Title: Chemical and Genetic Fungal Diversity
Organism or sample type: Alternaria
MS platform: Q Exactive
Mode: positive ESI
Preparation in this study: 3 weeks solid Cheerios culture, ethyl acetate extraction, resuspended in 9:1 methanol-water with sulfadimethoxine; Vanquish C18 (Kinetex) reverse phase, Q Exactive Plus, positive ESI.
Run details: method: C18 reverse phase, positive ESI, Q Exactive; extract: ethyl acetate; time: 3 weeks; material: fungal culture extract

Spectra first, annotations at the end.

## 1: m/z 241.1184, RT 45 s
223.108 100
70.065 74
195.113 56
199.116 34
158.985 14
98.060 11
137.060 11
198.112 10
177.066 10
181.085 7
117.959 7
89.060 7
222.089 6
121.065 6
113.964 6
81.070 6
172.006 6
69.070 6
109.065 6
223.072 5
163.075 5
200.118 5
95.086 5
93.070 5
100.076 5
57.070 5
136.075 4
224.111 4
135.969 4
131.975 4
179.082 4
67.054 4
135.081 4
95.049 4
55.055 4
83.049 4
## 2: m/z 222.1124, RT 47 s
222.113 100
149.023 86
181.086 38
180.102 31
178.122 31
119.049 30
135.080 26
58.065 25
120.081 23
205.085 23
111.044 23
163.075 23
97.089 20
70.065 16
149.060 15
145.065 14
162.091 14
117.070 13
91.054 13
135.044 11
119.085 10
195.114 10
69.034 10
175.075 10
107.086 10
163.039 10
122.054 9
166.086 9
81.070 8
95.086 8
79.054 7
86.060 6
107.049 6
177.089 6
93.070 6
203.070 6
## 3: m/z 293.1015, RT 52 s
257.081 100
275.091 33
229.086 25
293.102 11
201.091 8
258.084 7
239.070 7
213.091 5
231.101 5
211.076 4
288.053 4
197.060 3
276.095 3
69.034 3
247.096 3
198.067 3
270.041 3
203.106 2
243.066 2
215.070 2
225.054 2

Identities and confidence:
1 (241.1184): Ion C11H17N2O4+, likely [M+H]+ of C11H16N2O4; structure open. Likely class: Carboxylic acids and derivatives.
Peak formulas, by exact mass: 57.070 C4H9+; 67.054 C5H7+; 69.070 C5H9+; 70.065 C4H8N+; 81.070 C6H9+; 89.060 C4H9O2+; 93.070 C7H9+; 95.086 C7H11+; 98.060 C5H8NO+; 100.076 C5H10NO+; 109.065 C7H9O+; 121.065 C8H9O+; 136.075 C8H10NO+; 137.060 C8H9O2+; 163.075 C10H11O2+; 177.066 C9H9N2O2+; 179.082 C9H11N2O2+; 181.085 C10H13O3+; 195.113 C10H15N2O2+; 198.112 C10H16NO3+; 223.108 C11H15N2O3+
2 (222.1124): The ion is C12H16NO3+.
Peak formulas, by exact mass: 58.065 C3H8N+; 69.034 C4H5O+; 70.065 C4H8N+; 79.054 C6H7+; 81.070 C6H9+; 86.060 C4H8NO+; 91.054 C7H7+; 93.070 C7H9+; 95.086 C7H11+; 107.049 C7H7O+; 107.086 C8H11+; 111.044 C6H7O2+; 117.070 C9H9+; 119.049 C8H7O+; 119.085 C9H11+; 120.081 C8H10N+; 135.044 C8H7O2+; 135.080 C9H11O+; 145.065 C10H9O+; 149.023 C8H5O3+; 149.060 C9H9O2+; 162.091 C10H12NO+; 163.039 C9H7O3+; 163.075 C10H11O2+; 166.086 C9H12NO2+; 175.075 C11H11O2+; 178.122 C11H16NO+; 180.102 C10H14NO2+; 181.086 C10H13O3+; 205.085 C12H13O3+; 222.113 C12H16NO3+ (precursor)
3 (293.1015): Level 2: Altenuene | C15H16O6 | [M+H]+ | COc1cc(O)c2c(c1)C1=CC(O)C(O)CC1(C)OC2=O. Belongs to Organoheterocyclic compounds / Benzopyrans.
Peak formulas, by exact mass: 69.034 C4H5O+; 197.060 C13H9O2+; 201.091 C13H13O2+; 203.106 C13H15O2+; 211.076 C14H11O2+; 213.091 C14H13O2+; 215.070 C13H11O3+; 225.054 C14H9O3+; 229.086 C14H13O3+; 231.101 C14H15O3+; 239.070 C15H11O3+; 257.081 C15H13O4+; 275.091 C15H15O5+; 293.102 C15H17O6+ (precursor)
